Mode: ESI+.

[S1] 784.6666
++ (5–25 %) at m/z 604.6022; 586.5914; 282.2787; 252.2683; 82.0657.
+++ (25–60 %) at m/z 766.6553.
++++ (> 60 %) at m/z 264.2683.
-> Level 3: HexCer 18:1;O2/22:0 | C46H89NO8 | [M+H]+. Energy setting: 30.
Fragment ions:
82.0657 C5H8N+

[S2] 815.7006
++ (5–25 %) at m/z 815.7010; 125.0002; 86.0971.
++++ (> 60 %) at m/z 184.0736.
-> [M+H]+ of SM 42:1;O2, C47H95N2O6P (rule-based lipid annotation). Energy setting: 30.
Fragment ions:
815.7010 C47H96N2O6P+ (precursor)
184.0736 C5H15NO4P+
125.0002 C2H6O4P+
86.0971 C5H12N+

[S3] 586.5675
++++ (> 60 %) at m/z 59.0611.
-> Not annotated. Energy setting: 30.

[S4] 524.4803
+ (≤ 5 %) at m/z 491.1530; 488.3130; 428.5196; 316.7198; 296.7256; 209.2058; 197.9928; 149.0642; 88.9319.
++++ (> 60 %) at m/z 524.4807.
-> No confident match or formula. Energy setting: 30.

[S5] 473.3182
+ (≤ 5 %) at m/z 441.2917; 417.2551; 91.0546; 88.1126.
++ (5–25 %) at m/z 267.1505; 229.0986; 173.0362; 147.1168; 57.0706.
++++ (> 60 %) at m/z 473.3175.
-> Likely formula C29H45O3P ([M+H]+, ion C29H46O3P+). Likely class: Benzene and substituted derivatives. Estimated probability 0.96. Energy setting: 30.
Chance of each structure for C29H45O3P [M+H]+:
bis(2,4-ditert-butylphenyl) methyl phosphite, COP(Oc1ccc(C(C)(C)C)cc1C(C)(C)C)Oc1ccc(C(C)(C)C)cc1C(C)(C)C, p=0.30
bis(2-butan-2-yl-4-butylphenyl) methyl phosphite, CCCCc1ccc(OP(OC)Oc2ccc(CCCC)cc2C(C)CC)c(C(C)CC)c1, p=0.08
CC(C)(C)c1ccc(OP(C)(=O)Oc2ccc(C(C)(C)C)cc2C(C)(C)C)c(C(C)(C)C)c1, p=0.07
bis[4-tert-butyl-2-(2-methylpropyl)phenyl] methyl phosphite, COP(Oc1ccc(C(C)(C)C)cc1CC(C)C)Oc1ccc(C(C)(C)C)cc1CC(C)C, p=0.05
other, p=0.50
Fragment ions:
473.3175 C29H46O3P+ (precursor)
173.0362 C7H10O3P+
147.1168 C11H15+
91.0546 C7H7+
57.0706 C4H9+

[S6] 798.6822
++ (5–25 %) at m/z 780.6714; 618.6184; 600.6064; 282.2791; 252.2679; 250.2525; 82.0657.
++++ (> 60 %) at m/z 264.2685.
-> Level 3: HexCer 18:1;O2/23:0 | C47H91NO8 | [M+H]+. Energy setting: 30.
Fragment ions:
82.0657 C5H8N+

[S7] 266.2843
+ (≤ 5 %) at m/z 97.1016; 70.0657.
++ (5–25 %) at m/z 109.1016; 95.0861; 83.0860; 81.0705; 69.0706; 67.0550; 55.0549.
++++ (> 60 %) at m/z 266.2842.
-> The ion is C18H36N+. Estimated probability 1.00. Energy setting: 30.
Fragment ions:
266.2842 C18H36N+ (precursor)
109.1016 C8H13+
97.1016 C7H13+
95.0861 C7H11+
83.0860 C6H11+
81.0705 C6H9+
70.0657 C4H8N+
69.0706 C5H9+
67.0550 C5H7+
55.0549 C4H7+

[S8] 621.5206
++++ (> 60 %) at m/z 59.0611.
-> The ion is C37H69N2O5+. Another ion of the same compound would help confirm this. Estimated probability 0.94. Energy setting: 30.
Fragment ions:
59.0611 C2H7N2+

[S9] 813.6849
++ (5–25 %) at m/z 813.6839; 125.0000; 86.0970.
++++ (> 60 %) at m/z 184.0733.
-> Level 3: SM 42:2;O2 | C47H93N2O6P | [M+H]+. Energy setting: 30.
Fragment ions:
813.6839 C47H94N2O6P+ (precursor)
184.0733 C5H15NO4P+
125.0000 C2H6O4P+
86.0970 C5H12N+

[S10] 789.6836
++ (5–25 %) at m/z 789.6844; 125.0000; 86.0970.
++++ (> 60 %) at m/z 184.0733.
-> sphingomyelin; SM 40:0;O2; C45H93N2O6P; [M+H]+. Energy setting: 30.
Fragment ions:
789.6844 C45H94N2O6P+ (precursor)
184.0733 C5H15NO4P+
125.0000 C2H6O4P+
86.0970 C5H12N+

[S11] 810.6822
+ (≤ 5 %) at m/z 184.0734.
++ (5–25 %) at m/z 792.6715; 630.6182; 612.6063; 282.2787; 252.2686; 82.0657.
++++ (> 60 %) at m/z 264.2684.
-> Fragments are those of a hexosylceramide. Mass fits HexCer 18:1;O2/24:1, C48H91NO8, as [M+H]+. Energy setting: 30.
Fragment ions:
252.2686 C17H34N+
82.0657 C5H8N+

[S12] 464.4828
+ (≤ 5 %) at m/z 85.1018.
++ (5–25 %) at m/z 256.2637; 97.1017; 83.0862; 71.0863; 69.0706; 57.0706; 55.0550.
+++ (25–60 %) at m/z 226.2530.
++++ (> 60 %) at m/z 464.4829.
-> The ion is C31H62NO+. Estimated probability 0.93. Energy setting: 30.
Fragment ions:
464.4829 C31H62NO+ (precursor)
256.2637 C16H34NO+
226.2530 C15H32N+
97.1017 C7H13+
85.1018 C6H13+
83.0862 C6H11+
71.0863 C5H11+
69.0706 C5H9+
57.0706 C4H9+
55.0550 C4H7+

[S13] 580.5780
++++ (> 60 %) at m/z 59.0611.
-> Unknown. Energy setting: 30.

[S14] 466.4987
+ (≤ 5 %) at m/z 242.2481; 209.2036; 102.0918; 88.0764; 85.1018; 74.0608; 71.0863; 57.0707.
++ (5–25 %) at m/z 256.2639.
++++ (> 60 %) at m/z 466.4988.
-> Likely formula C31H63NO ([M+H]+, ion C31H64NO+). Likely class: Fatty Acyls. Estimated probability 0.99. Energy setting: 30.
Chance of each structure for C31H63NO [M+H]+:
CCCCCCCCCCCCCCCNC(=O)CCCCCCCCCCCCCCC (in silico), p=0.13
other, p=0.87
Fragment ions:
466.4988 C31H64NO+ (precursor)
256.2639 C16H34NO+
242.2481 C15H32NO+
102.0918 C5H12NO+
88.0764 C4H10NO+
85.1018 C6H13+
74.0608 C3H8NO+
71.0863 C5H11+
57.0707 C4H9+

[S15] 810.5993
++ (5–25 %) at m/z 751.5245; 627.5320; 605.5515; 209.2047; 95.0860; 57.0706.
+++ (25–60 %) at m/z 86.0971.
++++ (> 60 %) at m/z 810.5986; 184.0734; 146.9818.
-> The ion is C44H86NNaO8P+. Likely class: Glycerophospholipids. Another ion of the same compound would help confirm this. Estimated probability 0.95. Energy setting: 30.
Fragment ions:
810.5986 C44H86NNaO8P+ (precursor)
146.9818 C2H5NaO4P+
95.0860 C7H11+
86.0971 C5H12N+
57.0706 C4H9+

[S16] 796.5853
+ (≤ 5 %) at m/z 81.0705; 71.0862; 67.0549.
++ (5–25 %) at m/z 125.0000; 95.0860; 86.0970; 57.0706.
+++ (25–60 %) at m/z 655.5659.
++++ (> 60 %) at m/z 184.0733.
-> The ion is C45H83NO8P+. Estimated probability 0.94. Energy setting: 30.
Fragment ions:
184.0733 C5H15NO4P+
125.0000 C2H6O4P+
95.0860 C7H11+
86.0970 C5H12N+
81.0705 C6H9+
71.0862 C5H11+
67.0549 C5H7+
57.0706 C4H9+

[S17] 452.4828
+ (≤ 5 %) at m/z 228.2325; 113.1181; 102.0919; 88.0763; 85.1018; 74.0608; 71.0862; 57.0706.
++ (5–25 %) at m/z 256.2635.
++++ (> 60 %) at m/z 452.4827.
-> Likely formula C30H61NO ([M+H]+, ion C30H62NO+). Likely class: Fatty Acyls. Estimated probability 1.00. Energy setting: 30.
Chance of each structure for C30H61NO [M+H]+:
N-tetradecylhexadecanamide, CCCCCCCCCCCCCCCC(=O)NCCCCCCCCCCCCCC, p=0.49
N-dodecyloctadecanamide, CCCCCCCCCCCCCCCCCC(=O)NCCCCCCCCCCCC, p=0.14
N-hexadecyltetradecanamide, CCCCCCCCCCCCCCCCNC(=O)CCCCCCCCCCCCC, p=0.05
other, p=0.32
Fragment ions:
452.4827 C30H62NO+ (precursor)
256.2635 C16H34NO+
228.2325 C14H30NO+
102.0919 C5H12NO+
88.0763 C4H10NO+
85.1018 C6H13+
74.0608 C3H8NO+
71.0862 C5H11+
57.0706 C4H9+

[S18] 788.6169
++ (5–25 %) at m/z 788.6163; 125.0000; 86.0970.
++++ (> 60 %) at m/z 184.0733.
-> PC 36:1, C44H86NO8P, [M+H]+; phosphatidylcholine by its class-specific fragments. Energy setting: 30.
Fragment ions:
788.6163 C44H87NO8P+ (precursor)
184.0733 C5H15NO4P+
125.0000 C2H6O4P+
86.0970 C5H12N+

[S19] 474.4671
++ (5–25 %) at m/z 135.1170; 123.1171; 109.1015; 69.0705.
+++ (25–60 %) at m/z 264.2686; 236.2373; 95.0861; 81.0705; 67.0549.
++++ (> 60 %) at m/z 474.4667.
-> The ion is C32H60NO+. Estimated probability 0.99. Energy setting: 30.
Fragment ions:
474.4667 C32H60NO+ (precursor)
236.2373 C16H30N+
135.1170 C10H15+
123.1171 C9H15+
109.1015 C8H13+
95.0861 C7H11+
81.0705 C6H9+
69.0705 C5H9+
67.0549 C5H7+

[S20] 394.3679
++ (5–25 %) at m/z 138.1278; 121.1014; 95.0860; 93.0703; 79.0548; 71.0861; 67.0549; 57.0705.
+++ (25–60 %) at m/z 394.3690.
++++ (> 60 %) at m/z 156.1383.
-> The ion is C25H48NO2+. Estimated probability 0.91. Energy setting: 30.
Fragment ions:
394.3690 C25H48NO2+ (precursor)
156.1383 C9H18NO+
138.1278 C9H16N+
121.1014 C9H13+
95.0860 C7H11+
93.0703 C7H9+
79.0548 C6H7+
71.0861 C5H11+
67.0549 C5H7+
57.0705 C4H9+
